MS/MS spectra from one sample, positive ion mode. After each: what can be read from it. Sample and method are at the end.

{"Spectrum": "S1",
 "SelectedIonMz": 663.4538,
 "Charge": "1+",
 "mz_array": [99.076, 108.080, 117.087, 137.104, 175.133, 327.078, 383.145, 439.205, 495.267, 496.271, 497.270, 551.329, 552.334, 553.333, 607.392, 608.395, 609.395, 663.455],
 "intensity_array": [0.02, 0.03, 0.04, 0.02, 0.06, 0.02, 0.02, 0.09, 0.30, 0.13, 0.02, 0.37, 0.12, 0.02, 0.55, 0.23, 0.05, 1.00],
 "assignment": ["", "", "", "", "", "", "", "C26H32O4P+", "C30H40O4P+", "", "", "C34H48O4P+", "", "", "C38H56O4P+ (C4H8 lost)", "", "", "C42H64O4P+ precursor"]}
C42H63O4P, seen as [M+H]+. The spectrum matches Tris(2,4-di-tert-butylphenyl)phosphate, CC(C)(C)c1ccc(OP(=O)(Oc2ccc(C(C)(C)C)cc2C(C)(C)C)Oc2ccc(C(C)(C)C)cc2C(C)(C)C)c(C(C)(C)C)c1 (MSI level 2). Class: Organic acids and derivatives / Organic phosphoric acids and derivatives. Elutes at 6.4 min.

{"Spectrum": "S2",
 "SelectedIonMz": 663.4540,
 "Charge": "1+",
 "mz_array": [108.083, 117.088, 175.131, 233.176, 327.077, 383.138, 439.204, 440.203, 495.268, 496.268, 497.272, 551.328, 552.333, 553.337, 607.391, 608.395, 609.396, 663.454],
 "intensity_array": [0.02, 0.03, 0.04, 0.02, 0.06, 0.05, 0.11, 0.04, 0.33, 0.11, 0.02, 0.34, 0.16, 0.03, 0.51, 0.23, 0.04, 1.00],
 "assignment": ["", "", "", "", "", "C22H24O4P+", "C26H32O4P+", "", "C30H40O4P+", "", "", "C34H48O4P+", "", "", "C38H56O4P+ (C4H8 lost)", "", "", "C42H64O4P+ precursor"]}
[M+H]+ of Tris(2,4-di-tert-butylphenyl)phosphate (C42H63O4P); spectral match. CC(C)(C)c1ccc(OP(=O)(Oc2ccc(C(C)(C)C)cc2C(C)(C)C)Oc2ccc(C(C)(C)C)cc2C(C)(C)C)c(C(C)(C)C)c1 No standard was run, so an isomer is possible. Compound class: Organic acids and derivatives / Organic phosphoric acids and derivatives. Elutes at 6.4 min.

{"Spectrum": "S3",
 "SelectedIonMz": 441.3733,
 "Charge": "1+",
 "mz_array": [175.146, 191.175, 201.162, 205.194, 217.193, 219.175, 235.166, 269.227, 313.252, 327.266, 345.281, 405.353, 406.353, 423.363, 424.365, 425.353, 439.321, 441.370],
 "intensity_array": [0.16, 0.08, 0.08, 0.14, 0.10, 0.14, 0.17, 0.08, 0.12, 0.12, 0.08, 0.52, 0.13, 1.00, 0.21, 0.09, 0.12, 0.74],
 "assignment": ["C13H19+", "", "C15H21+", "C15H25+", "C16H25+", "C15H23O+", "C15H23O2+", "C20H29+", "C22H33O+", "C23H35O+", "", "C30H45+ (2 H2O lost)", "", "C30H47O+ (H2O lost)", "", "", "", "C30H49O2+ precursor"]}
The ion is C30H49O2+. Elutes at 5.5 min.

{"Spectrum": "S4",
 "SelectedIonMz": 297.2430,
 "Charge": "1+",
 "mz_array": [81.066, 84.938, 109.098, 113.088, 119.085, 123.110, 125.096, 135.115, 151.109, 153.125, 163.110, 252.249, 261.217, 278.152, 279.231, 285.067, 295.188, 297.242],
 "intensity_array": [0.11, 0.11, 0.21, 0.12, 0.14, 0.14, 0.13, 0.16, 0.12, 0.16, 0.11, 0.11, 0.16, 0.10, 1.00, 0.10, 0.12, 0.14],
 "assignment": ["", "", "", "", "C9H11+", "", "C8H13O+", "C10H15+", "", "C10H17O+", "C11H15O+", "", "", "", "C18H31O2+ (H2O lost)", "", "", "C18H33O3+ precursor"]}
The ion is C18H33O3+. Elutes at 3.8 min.

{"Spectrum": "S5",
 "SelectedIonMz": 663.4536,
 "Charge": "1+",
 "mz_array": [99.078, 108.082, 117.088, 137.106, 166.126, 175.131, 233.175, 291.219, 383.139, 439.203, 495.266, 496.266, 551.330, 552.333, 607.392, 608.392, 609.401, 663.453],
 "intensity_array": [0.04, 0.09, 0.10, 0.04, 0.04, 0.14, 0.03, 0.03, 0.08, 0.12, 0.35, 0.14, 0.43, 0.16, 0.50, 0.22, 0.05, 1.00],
 "assignment": ["", "", "", "", "", "", "", "", "C22H24O4P+", "C26H32O4P+", "C30H40O4P+", "", "C34H48O4P+", "", "C38H56O4P+ (C4H8 lost)", "", "C38H58O4P+ (C4H6 lost)", "C42H64O4P+ precursor"]}
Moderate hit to Tris(2,4-di-tert-butylphenyl)phosphate, CC(C)(C)c1ccc(OP(=O)(Oc2ccc(C(C)(C)C)cc2C(C)(C)C)Oc2ccc(C(C)(C)C)cc2C(C)(C)C)c(C(C)(C)C)c1; C42H63O4P as [M+H]+. The formula is firmer than the structure. Elutes at 6.4 min.

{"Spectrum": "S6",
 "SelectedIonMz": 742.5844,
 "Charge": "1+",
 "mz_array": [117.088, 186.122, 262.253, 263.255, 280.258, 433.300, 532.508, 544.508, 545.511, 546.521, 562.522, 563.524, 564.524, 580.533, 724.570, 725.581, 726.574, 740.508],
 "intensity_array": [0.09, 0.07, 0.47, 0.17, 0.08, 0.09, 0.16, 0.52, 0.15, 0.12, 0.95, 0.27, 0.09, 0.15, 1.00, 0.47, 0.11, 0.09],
 "assignment": ["", "", "C18H32N+", "", "", "", "C35H66NO2+", "C36H66NO2+", "", "C36H68NO2+", "C36H68NO3+", "", "", "C36H70NO4+", "C42H78NO8+ (H2O lost)", "", "", ""]}
C42H80NO9+; most likely C42H79NO9 as [M+H]+. No structure assigned. Likely class: Sphingolipids. Elutes at 6.5 min.

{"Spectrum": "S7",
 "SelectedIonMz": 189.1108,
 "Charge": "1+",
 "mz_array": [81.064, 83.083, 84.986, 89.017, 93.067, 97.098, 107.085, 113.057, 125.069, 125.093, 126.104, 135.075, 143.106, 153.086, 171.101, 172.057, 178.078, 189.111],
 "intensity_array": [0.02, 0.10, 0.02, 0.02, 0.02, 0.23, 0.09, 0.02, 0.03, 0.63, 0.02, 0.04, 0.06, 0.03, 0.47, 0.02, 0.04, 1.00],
 "assignment": ["", "", "", "", "", "", "C8H11+ (CH6O4 lost)", "", "", "", "", "", "C8H15O2+ (CH2O2 lost)", "", "C9H15O3+ (H2O lost)", "", "", "C9H17O4+ precursor"]}
Azelaic acid, C9H16O4, [M+H]+, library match (level 2). SMILES O=C(O)CCCCCCCC(=O)O Shorthand FA 9:1;O2. Elutes at 2.8 min.

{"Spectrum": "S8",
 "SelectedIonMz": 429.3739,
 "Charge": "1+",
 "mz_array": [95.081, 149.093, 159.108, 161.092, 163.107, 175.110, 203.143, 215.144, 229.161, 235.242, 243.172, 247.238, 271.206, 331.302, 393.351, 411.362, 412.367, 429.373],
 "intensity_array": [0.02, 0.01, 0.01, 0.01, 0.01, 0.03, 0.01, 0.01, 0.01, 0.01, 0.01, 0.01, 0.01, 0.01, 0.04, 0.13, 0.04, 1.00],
 "assignment": ["", "", "", "", "", "C12H15O+", "C14H19O+", "C15H19O+", "", "C17H31+", "C17H23O+", "C18H31+", "C19H27O+", "", "C29H45+ (2 H2O lost)", "C29H47O+ (H2O lost)", "", "C29H49O2+ precursor"]}
The ion is C29H49O2+. Elutes at 6.1 min.

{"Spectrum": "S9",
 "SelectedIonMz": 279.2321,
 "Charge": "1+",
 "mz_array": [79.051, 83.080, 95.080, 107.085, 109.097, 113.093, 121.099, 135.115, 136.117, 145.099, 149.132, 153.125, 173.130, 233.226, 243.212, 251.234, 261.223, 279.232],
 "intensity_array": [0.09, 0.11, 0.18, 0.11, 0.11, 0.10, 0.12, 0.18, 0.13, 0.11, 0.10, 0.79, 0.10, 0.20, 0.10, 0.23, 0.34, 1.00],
 "assignment": ["", "", "", "C8H11+", "", "", "C9H13+", "C10H15+", "", "", "C11H17+", "C10H17O+", "", "C17H29+ (CH2O2 lost)", "C18H27+ (2 H2O lost)", "C17H31O+ (CO lost)", "", "C18H31O2+ precursor"]}
The ion is C18H31O2+. Elutes at 4.7 min.

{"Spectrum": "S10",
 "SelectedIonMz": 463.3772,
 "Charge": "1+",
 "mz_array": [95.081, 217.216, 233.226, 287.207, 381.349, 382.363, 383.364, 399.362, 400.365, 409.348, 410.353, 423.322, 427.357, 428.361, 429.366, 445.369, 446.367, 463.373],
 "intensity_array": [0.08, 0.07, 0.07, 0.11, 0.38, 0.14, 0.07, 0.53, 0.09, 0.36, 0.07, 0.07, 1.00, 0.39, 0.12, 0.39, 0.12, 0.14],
 "assignment": ["", "C13H29O2+", "C17H29+", "", "C28H45+ (CH6O4 lost)", "", "C28H47+ (CH4O4 lost)", "C28H47O+ (CH2O2 + H2O lost)", "", "C29H45O+ (3 H2O lost)", "", "", "C29H47O2+ (2 H2O lost)", "", "", "C29H49O3+ (H2O lost)", "", "C29H51O4+ precursor"]}
The ion is C29H51O4+. Elutes at 5.8 min.

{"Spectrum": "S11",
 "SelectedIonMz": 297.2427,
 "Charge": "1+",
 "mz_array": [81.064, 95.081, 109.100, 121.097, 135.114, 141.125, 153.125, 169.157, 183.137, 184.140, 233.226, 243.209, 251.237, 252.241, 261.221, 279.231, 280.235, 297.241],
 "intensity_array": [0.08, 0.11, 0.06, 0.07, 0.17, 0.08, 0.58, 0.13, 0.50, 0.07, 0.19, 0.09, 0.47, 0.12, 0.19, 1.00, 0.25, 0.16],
 "assignment": ["", "", "C8H13+", "", "", "C9H17O+", "C10H17O+", "C11H21O+", "C11H19O2+", "", "C17H29+ (CH2O2 + H2O lost)", "C18H27+ (3 H2O lost)", "C17H31O+ (CH2O2 lost)", "", "C18H29O+ (2 H2O lost)", "C18H31O2+ (H2O lost)", "", "C18H33O3+ precursor"]}
C18H33O3+; most likely C18H32O3 as [M+H]+. No structure assigned. Elutes at 4.7 min.

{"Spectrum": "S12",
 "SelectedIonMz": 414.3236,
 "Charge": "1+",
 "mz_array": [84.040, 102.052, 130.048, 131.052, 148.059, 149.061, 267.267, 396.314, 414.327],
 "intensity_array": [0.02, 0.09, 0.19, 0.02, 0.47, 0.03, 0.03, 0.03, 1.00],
 "assignment": ["", "", "C5H8NO3+", "", "C5H10NO4+", "", "C18H35O+", "", ""]}
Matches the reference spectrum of Glu-C18:0. Formula C23H43NO5, ion [M+H]+, structure CCCCCCCCCCCCCCCCCC(=O)NC(CCC(=O)O)C(=O)O. Branching and double-bond position are not determined by this spectrum. Elutes at 5.1 min.

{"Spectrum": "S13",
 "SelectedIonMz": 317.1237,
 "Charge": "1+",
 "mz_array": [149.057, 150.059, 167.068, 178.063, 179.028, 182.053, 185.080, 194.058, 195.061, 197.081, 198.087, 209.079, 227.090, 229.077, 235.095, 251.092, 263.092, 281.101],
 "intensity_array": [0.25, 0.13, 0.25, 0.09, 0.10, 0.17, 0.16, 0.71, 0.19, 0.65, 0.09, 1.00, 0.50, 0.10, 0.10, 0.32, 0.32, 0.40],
 "assignment": ["", "", "C9H11O3+", "", "", "", "C9H13O4+", "", "", "C10H13O4+", "", "C11H13O4+", "C11H15O5+ (C3H6O3 lost)", "", "C13H15O4+ (CH6O4 lost)", "C13H15O5+ (CH6O3 lost)", "C14H15O5+ (3 H2O lost)", "C14H17O6+ (2 H2O lost)"]}
C14H21O8+; most likely C14H20O8 as [M+H]+. No structure assigned. Elutes at 2.3 min.

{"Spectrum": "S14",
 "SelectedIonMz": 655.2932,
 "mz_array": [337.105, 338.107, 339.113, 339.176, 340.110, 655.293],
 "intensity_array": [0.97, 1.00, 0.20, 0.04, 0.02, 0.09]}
No confident match or formula. Elutes at 4.2 min.

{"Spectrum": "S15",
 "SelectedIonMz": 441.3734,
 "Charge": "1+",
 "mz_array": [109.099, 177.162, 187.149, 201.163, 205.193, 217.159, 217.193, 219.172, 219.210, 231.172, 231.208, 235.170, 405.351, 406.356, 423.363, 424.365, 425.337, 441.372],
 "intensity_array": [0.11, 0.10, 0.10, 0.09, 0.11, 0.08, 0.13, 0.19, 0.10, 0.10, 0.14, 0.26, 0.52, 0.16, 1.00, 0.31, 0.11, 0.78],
 "assignment": ["C8H13+", "C13H21+", "", "C15H21+", "C15H25+", "C15H21O+", "C16H25+", "C15H23O+", "C16H27+", "C16H23O+", "C17H27+", "C15H23O2+", "C30H45+ (2 H2O lost)", "", "C30H47O+ (H2O lost)", "", "C29H45O2+ (CH4 lost)", "C30H49O2+ precursor"]}
The ion is C30H49O2+. Elutes at 5.5 min.

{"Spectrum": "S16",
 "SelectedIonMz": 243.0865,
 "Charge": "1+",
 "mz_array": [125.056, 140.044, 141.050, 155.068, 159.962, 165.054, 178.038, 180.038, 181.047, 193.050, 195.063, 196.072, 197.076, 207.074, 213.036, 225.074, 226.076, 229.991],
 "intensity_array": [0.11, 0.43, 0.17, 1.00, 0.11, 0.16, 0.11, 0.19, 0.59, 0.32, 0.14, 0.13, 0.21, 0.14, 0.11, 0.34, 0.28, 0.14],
 "assignment": ["", "", "", "C8H11O3+ (C3H4O3 lost)", "", "C9H9O3+ (C2H6O3 lost)", "", "", "C9H9O4+ (C2H6O2 lost)", "C10H9O4+ (CH6O2 lost)", "C10H11O4+ (CH4O2 lost)", "", "", "", "C9H9O6+ (C2H6 lost)", "C11H13O5+ (H2O lost)", "", ""]}
The ion is C11H15O6+. Elutes at 1.9 min.
Ranked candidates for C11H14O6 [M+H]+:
- 2,3-dihydroxy-1-(4-hydroxy-3,5-dimethoxyphenyl)propan-1-one, COc1cc(C(=O)C(O)CO)cc(OC)c1O (0.21)
- COCC1(O)C(=O)CCC12CC(=O)C(O)=C2O (0.19)
- other (0.60)

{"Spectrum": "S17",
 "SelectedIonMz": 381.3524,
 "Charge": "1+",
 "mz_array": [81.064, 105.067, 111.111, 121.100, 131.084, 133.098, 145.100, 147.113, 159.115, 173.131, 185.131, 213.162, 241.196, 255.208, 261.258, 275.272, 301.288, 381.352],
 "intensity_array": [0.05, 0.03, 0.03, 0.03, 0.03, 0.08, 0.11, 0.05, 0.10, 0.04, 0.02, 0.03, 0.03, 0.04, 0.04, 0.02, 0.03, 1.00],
 "assignment": ["", "", "", "C9H13+", "C10H11+", "", "C11H13+", "", "C12H15+", "C13H17+", "C14H17+", "C16H21+", "C18H25+", "C19H27+", "C19H33+", "C20H35+", "C22H37+ (C6H8 lost)", "C28H45+ precursor"]}
The ion is C28H45+. Elutes at 5.8 min.

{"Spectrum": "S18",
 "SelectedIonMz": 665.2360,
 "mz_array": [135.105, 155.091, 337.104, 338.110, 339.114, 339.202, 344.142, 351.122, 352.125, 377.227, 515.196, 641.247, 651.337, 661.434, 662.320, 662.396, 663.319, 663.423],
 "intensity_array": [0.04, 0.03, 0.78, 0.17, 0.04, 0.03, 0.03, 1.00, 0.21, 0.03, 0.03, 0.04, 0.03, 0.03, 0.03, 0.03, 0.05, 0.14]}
No annotation. Elutes at 4.4 min.

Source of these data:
Species: Homo sapiens
Instrument: maXis
Clinical group: healthy
Material: skin
Project: DrugMetabolism
